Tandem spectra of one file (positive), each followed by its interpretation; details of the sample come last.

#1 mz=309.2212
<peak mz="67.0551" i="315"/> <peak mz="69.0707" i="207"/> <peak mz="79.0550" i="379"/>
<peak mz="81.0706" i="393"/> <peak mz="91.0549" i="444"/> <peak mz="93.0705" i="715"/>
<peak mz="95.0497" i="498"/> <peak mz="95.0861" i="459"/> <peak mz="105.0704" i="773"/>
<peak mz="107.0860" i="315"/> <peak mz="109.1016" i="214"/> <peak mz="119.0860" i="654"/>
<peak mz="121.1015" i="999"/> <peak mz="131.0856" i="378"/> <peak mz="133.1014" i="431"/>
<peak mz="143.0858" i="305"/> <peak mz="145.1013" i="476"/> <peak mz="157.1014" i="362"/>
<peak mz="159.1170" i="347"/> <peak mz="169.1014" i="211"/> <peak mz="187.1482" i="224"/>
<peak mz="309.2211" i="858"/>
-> Ion formula C22H29O+; adduct and structure open.
Chance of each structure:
CC(C=CC=C(C)C=CC1C(C)=CC(O)CC1(C)C)=CC=CC=O as [M+H-H2O]+: 0.19
CC(C=CC=C(C)C=CC=CC1=C(C)C=CCC1(C)C)=CC=O as [M+H]+: 0.11
2,6,11,15-tetramethyloctadeca-2,4,6,8,10,12,14,16-octaenal, CC=CC(C)=CC=CC(C)=CC=CC=C(C)C=CC=C(C)C=O as [M+H]+: 0.04
not listed: 0.66
Peak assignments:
309.2211 C22H29O+ precursor
187.1482 C14H19+
169.1014 C13H13+
159.1170 C12H15+
157.1014 C12H13+
145.1013 C11H13+
143.0858 C11H11+
133.1014 C10H13+
131.0856 C10H11+
121.1015 C9H13+
119.0860 C9H11+
109.1016 C8H13+
107.0860 C8H11+
105.0704 C8H9+
95.0861 C7H11+
95.0497 C6H7O+
93.0705 C7H9+
91.0549 C7H7+
81.0706 C6H9+
79.0550 C6H7+
69.0707 C5H9+
67.0551 C5H7+

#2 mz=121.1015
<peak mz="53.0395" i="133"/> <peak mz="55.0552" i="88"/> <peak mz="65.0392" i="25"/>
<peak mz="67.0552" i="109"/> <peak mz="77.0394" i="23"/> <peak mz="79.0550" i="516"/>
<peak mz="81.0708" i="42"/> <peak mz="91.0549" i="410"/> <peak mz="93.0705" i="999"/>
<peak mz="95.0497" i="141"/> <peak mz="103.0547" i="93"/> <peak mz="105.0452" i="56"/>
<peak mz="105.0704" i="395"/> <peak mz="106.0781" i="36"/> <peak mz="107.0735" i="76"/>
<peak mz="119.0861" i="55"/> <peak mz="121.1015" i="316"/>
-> Ion formula C9H13+; adduct and structure open.
Chance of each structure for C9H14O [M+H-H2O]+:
cyclonona-2,6-dien-1-ol, OC1C=CCCC=CCC1: 0.06
nona-3,5,7-trien-2-ol, CC=CC=CC=CC(C)O: 0.03
not listed: 0.91
Peak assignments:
121.1015 C9H13+ precursor
105.0704 C8H9+
93.0705 C7H9+
91.0549 C7H7+
81.0708 C6H9+
79.0550 C6H7+
67.0552 C5H7+
55.0552 C4H7+
53.0395 C4H5+

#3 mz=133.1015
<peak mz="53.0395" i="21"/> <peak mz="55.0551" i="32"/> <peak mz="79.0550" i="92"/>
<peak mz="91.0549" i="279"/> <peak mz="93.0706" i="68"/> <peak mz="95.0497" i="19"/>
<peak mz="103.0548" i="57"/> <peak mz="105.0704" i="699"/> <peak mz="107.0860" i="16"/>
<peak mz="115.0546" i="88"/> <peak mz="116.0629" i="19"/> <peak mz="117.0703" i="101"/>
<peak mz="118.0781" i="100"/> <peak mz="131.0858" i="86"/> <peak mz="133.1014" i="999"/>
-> Ion formula C10H13+; adduct and structure open. Class: Benzene and substituted derivatives.
Peak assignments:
133.1014 C10H13+ precursor
118.0781 C9H10+•
117.0703 C9H9+
105.0704 C8H9+
103.0548 C8H7+
93.0706 C7H9+
91.0549 C7H7+
79.0550 C6H7+
55.0551 C4H7+

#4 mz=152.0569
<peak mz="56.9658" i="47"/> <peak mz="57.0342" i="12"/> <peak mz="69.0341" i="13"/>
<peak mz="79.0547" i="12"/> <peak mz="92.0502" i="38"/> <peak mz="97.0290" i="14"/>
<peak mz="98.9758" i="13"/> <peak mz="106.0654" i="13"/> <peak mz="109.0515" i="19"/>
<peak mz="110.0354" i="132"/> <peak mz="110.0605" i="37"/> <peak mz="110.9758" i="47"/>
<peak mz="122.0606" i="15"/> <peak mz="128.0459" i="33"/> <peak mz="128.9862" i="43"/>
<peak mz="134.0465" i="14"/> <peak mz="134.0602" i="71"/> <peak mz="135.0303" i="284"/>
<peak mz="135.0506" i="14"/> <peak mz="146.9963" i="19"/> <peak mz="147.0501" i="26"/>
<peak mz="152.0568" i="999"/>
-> Ion formula C5H6N5O+; adduct and structure open.
Peak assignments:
152.0568 C5H6N5O+ precursor
135.0303 C5H3N4O+
134.0465 C5H4N5+
110.0354 C4H4N3O+
109.0515 C4H5N4+

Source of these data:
Mass spectrometer: Q Exactive Orbitrap
